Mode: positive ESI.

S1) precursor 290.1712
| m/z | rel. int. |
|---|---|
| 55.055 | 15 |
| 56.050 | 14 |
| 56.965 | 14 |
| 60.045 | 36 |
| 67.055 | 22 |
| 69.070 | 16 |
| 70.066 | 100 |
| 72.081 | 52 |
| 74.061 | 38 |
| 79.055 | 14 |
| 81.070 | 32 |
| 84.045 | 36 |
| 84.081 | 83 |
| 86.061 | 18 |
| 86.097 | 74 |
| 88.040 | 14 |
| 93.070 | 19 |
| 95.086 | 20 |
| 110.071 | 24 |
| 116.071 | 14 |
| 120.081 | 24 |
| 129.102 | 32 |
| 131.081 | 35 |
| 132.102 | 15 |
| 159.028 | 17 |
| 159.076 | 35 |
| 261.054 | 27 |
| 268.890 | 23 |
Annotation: Ion C12H24N3O5+, likely [M+H]+ of C12H23N3O5; structure open. Eluted at 1.2 min.
Assigned peaks: 55.055 C4H7+; 56.050 C3H6N+; 60.045 C2H6NO+; 67.055 C5H7+; 69.070 C5H9+; 70.066 C4H8N+; 72.081 C4H10N+; 74.061 C3H8NO+; 79.055 C6H7+; 81.070 C6H9+; 84.045 C4H6NO+; 84.081 C5H10N+; 86.061 C4H8NO+; 86.097 C5H12N+; 88.040 C3H6NO2+; 93.070 C7H9+; 95.086 C7H11+; 110.071 C5H8N3+; 116.071 C5H10NO2+; 120.081 C8H10N+; 129.102 C6H13N2O+; 131.081 C5H11N2O2+; 132.102 C6H14NO2+; 159.028 C4H5N3O4+•; 159.076 C6H11N2O3+

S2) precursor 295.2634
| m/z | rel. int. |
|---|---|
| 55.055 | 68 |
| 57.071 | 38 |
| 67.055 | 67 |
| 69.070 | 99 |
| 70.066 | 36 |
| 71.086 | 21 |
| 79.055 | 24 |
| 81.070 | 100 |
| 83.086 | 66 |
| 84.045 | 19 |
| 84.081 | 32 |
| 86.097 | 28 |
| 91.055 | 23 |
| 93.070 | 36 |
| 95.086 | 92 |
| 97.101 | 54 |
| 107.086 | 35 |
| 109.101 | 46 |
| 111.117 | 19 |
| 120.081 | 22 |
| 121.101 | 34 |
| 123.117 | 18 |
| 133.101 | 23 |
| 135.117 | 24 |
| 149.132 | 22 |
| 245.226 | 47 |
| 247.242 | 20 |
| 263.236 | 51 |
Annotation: [M+H-H2O]+ of FA 18:1;O methyl ester, C19H36O3; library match, given at the level the spectrum supports. Eluted at 1.3 min.
Assigned peaks: 55.055 C4H7+; 57.071 C4H9+; 67.055 C5H7+; 69.070 C5H9+; 71.086 C5H11+; 79.055 C6H7+; 81.070 C6H9+; 83.086 C6H11+; 91.055 C7H7+; 93.070 C7H9+; 95.086 C7H11+; 97.101 C7H13+; 107.086 C8H11+; 109.101 C8H13+; 111.117 C8H15+; 121.101 C9H13+; 123.117 C9H15+; 133.101 C10H13+; 135.117 C10H15+; 149.132 C11H17+; 245.226 C18H29+ (loss of CH6O2)

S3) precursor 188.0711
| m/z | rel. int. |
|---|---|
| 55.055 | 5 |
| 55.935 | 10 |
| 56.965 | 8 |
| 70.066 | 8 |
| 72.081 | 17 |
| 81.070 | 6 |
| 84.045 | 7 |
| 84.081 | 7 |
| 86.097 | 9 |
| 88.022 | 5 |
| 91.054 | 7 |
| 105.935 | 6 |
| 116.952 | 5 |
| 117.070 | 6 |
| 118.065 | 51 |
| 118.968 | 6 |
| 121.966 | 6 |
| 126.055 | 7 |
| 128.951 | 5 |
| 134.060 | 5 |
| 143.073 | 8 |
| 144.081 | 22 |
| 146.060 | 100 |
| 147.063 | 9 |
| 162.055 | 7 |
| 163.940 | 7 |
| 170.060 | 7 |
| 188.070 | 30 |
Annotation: The ion is C11H10NO2+. Eluted at 1.5 min.
Assigned peaks: 84.045 C4H6NO+; 91.054 C7H7+ (loss of C4H3NO2); 117.070 C9H9+ (loss of C2HNO2); 118.065 C8H8N+ (loss of C3H2O2); 134.060 C8H8NO+ (loss of C3H2O); 144.081 C10H10N+ (loss of CO2); 146.060 C9H8NO+ (loss of C2H2O); 162.055 C9H8NO2+ (loss of C2H2); 170.060 C11H8NO+ (loss of H2O); 188.070 C11H10NO2+ (precursor)

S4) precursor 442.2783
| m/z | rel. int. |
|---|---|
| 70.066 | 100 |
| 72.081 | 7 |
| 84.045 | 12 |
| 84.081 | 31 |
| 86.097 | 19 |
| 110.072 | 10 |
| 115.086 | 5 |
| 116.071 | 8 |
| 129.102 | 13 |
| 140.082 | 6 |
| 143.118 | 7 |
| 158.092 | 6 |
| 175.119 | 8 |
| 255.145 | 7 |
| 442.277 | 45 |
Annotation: Ion C19H36N7O5+, likely [M+H]+ of C19H35N7O5; structure open. Likely class: Polypeptides. Eluted at 1.5 min.
Assigned peaks: 70.066 C4H8N+; 72.081 C4H10N+; 84.045 C4H6NO+; 84.081 C5H10N+; 86.097 C5H12N+; 110.072 C5H8N3+; 115.086 C5H11N2O+; 116.071 C5H10NO2+; 129.102 C6H13N2O+; 140.082 C6H10N3O+; 143.118 C7H15N2O+; 158.092 C6H12N3O2+; 175.119 C6H15N4O2+; 442.277 C19H36N7O5+ (precursor)

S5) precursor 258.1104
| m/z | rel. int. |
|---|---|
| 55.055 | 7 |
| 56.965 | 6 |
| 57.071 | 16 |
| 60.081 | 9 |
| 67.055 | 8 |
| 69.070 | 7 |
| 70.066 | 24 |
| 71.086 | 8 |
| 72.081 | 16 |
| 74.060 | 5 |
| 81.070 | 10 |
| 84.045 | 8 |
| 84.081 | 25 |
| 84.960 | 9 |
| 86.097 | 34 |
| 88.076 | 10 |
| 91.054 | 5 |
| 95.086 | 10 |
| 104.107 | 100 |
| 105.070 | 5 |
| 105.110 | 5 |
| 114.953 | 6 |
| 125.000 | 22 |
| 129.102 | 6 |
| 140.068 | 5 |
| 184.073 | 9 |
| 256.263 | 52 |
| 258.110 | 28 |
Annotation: The ion is C8H21NO6P+. Eluted at 1.6 min.
Assigned peaks: 55.055 C4H7+; 57.071 C4H9+; 60.081 C3H10N+; 67.055 C5H7+; 69.070 C5H9+; 70.066 C4H8N+; 71.086 C5H11+; 72.081 C4H10N+; 74.060 C3H8NO+; 81.070 C6H9+; 84.045 C4H6NO+; 84.081 C5H10N+; 86.097 C5H12N+; 88.076 C4H10NO+; 91.054 C7H7+; 95.086 C7H11+; 104.107 C5H14NO+; 105.070 C8H9+; 125.000 C2H6O4P+; 184.073 C5H15NO4P+ (loss of C3H6O2); 258.110 C8H21NO6P+ (precursor)

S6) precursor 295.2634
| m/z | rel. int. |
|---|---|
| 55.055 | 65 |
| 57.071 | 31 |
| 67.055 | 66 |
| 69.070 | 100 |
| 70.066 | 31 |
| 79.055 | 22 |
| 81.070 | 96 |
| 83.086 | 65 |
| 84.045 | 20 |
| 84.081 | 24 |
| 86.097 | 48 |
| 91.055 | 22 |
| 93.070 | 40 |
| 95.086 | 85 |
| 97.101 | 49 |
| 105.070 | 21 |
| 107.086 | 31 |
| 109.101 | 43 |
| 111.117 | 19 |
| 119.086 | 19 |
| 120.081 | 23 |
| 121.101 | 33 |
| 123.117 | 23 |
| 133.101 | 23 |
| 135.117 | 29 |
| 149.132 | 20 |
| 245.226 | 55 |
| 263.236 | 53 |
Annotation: C19H36O3, seen as [M+H-H2O]+: FA 18:1;O methyl ester. Eluted at 1.6 min.
Assigned peaks: 55.055 C4H7+; 57.071 C4H9+; 67.055 C5H7+; 69.070 C5H9+; 79.055 C6H7+; 81.070 C6H9+; 83.086 C6H11+; 91.055 C7H7+; 93.070 C7H9+; 95.086 C7H11+; 97.101 C7H13+; 105.070 C8H9+; 107.086 C8H11+; 109.101 C8H13+; 111.117 C8H15+; 119.086 C9H11+; 121.101 C9H13+; 123.117 C9H15+; 133.101 C10H13+; 135.117 C10H15+; 149.132 C11H17+; 245.226 C18H29+ (loss of CH6O2); 263.236 C18H31O+ (loss of CH4O)

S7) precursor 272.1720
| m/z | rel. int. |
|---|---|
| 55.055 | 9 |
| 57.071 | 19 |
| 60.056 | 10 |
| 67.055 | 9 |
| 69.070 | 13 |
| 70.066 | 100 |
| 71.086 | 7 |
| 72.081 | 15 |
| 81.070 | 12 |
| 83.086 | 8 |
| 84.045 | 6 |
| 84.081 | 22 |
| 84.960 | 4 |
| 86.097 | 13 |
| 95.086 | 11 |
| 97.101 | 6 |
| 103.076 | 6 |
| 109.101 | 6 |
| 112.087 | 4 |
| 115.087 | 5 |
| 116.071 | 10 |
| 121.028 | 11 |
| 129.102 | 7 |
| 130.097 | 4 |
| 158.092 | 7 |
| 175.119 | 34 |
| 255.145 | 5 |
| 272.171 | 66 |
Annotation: Ion C11H22N5O3+, likely [M+H]+ of C11H21N5O3; structure open. Likely class: Carboxylic acids and derivatives. Eluted at 1.6 min.
Assigned peaks: 55.055 C4H7+; 57.071 C4H9+; 67.055 C5H7+; 69.070 C5H9+; 70.066 C4H8N+; 71.086 C5H11+; 72.081 C4H10N+; 81.070 C6H9+; 83.086 C6H11+; 84.045 C4H6NO+; 84.081 C5H10N+; 86.097 C5H12N+; 95.086 C7H11+; 97.101 C7H13+; 103.076 C5H11O2+; 109.101 C8H13+; 112.087 C5H10N3+; 115.087 C5H11N2O+; 116.071 C5H10NO2+; 121.028 C7H5O2+; 129.102 C6H13N2O+; 130.097 C5H12N3O+; 158.092 C6H12N3O2+; 175.119 C6H15N4O2+ (loss of C5H7NO); 255.145 C11H19N4O3+ (loss of NH3); 272.171 C11H22N5O3+ (precursor)

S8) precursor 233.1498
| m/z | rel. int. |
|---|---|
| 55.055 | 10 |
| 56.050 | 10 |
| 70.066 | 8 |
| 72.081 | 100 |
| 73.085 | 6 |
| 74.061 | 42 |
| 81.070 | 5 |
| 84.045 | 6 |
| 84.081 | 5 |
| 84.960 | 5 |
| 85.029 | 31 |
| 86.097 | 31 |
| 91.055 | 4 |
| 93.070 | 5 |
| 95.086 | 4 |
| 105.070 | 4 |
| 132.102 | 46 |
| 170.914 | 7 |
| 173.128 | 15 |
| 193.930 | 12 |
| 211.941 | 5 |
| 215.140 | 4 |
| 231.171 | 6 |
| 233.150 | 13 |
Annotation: Ion C10H21N2O4+, likely [M+H]+ of C10H20N2O4; structure open. Eluted at 1.7 min.
Possible structures for C10H20N2O4 [M+H]+ (probability): 0.23 COC(=O)C(NC(=O)C(N)C(C)O)C(C)C (in silico); 0.77 not listed
Assigned peaks: 55.055 C4H7+; 56.050 C3H6N+; 70.066 C4H8N+; 72.081 C4H10N+; 74.061 C3H8NO+; 81.070 C6H9+; 84.045 C4H6NO+; 84.081 C5H10N+; 85.029 C4H5O2+; 86.097 C5H12N+; 91.055 C7H7+; 93.070 C7H9+; 95.086 C7H11+; 105.070 C8H9+; 132.102 C6H14NO2+; 173.128 C8H17N2O2+ (loss of C2H4O2); 215.140 C10H19N2O3+ (loss of H2O); 233.150 C10H21N2O4+ (precursor)

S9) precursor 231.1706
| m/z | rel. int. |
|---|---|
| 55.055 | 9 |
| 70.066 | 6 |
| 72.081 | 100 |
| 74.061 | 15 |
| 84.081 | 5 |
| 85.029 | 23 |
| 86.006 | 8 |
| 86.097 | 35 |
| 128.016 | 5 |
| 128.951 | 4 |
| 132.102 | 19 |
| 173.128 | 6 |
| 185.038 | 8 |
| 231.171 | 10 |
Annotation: Ion C11H23N2O3+, likely [M+H]+ of C11H22N2O3; structure open. Eluted at 1.8 min.
Assigned peaks: 55.055 C4H7+; 70.066 C4H8N+; 72.081 C4H10N+; 74.061 C3H8NO+; 84.081 C5H10N+; 85.029 C4H5O2+; 86.097 C5H12N+; 132.102 C6H14NO2+ (loss of C5H9NO); 173.128 C8H17N2O2+ (loss of C3H6O); 231.171 C11H23N2O3+ (precursor)

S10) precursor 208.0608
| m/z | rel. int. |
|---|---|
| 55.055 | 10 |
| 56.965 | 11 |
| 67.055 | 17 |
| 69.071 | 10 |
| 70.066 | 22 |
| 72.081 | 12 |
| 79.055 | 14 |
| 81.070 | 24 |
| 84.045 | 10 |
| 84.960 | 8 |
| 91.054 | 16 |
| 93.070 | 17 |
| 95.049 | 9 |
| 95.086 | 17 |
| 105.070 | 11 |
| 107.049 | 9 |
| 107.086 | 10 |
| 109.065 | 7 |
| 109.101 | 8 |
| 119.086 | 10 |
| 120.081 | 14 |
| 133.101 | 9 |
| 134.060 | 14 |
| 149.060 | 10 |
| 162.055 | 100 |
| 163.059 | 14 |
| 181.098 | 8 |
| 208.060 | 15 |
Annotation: Best ion formula, uncertain: C10H10NO4+. Eluted at 1.9 min.
Assigned peaks: 55.055 C4H7+; 67.055 C5H7+; 79.055 C6H7+; 84.045 C4H6NO+; 91.054 C7H7+; 93.070 C7H9+; 95.049 C6H7O+; 105.070 C8H9+; 107.049 C7H7O+; 109.065 C7H9O+ (loss of C3HNO3); 120.081 C8H10N+ (loss of C2O4); 134.060 C8H8NO+ (loss of C2H2O3); 149.060 C9H9O2+ (loss of CHNO2); 162.055 C9H8NO2+ (loss of CH2O2); 208.060 C10H10NO4+ (precursor)

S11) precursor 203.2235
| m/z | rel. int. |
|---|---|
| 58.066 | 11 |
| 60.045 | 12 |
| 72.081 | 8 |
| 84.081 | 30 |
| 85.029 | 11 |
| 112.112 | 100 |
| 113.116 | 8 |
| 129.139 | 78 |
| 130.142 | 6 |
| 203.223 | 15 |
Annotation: [M+H]+, C10H26N4, N(CCCN)CCCCNCCCN, Spermine [level 2]. Eluted at 1.9 min.
Assigned peaks: 58.066 C3H8N+; 72.081 C4H10N+; 84.081 C5H10N+; 129.139 C7H17N2+ (piece *CCCCNCCCN); 203.223 C10H27N4+ (precursor)

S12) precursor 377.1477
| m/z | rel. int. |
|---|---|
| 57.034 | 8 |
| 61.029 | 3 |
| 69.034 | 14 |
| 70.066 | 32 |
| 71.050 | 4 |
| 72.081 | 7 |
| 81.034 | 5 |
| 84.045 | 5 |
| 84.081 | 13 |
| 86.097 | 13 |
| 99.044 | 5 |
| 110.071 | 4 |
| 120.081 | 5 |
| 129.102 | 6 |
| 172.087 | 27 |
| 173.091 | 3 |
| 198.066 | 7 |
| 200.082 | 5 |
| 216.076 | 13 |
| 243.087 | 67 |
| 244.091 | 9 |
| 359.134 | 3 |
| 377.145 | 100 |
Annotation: Level 3: C17H20N4O6 | [M+H]+ | Riboflavin or isomer | Cc1cc2nc3c(=O)[nH]c(=O)nc-3n(CC(O)C(O)C(O)CO)c2cc1C. Eluted at 2.2 min.
Assigned peaks: 57.034 C3H5O+; 61.029 C2H5O2+; 69.034 C4H5O+; 71.050 C4H7O+; 81.034 C5H5O+; 99.044 C5H7O2+; 172.087 C10H10N3+; 198.066 C11H8N3O+; 200.082 C11H10N3O+; 216.076 C11H10N3O2+; 377.145 C17H21N4O6+ (precursor)

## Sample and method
Organism or sample type: Mus musculus
Instrument: Q Exactive Plus
Preparation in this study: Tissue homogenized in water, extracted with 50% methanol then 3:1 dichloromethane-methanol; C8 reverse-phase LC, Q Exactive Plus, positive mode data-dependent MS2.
This injection: time: 10 days of treatment; intestine segment position: B; material: large intestine tissue; health: acute Chagas disease (T. cruzi infected); treatment: vehicle
Title: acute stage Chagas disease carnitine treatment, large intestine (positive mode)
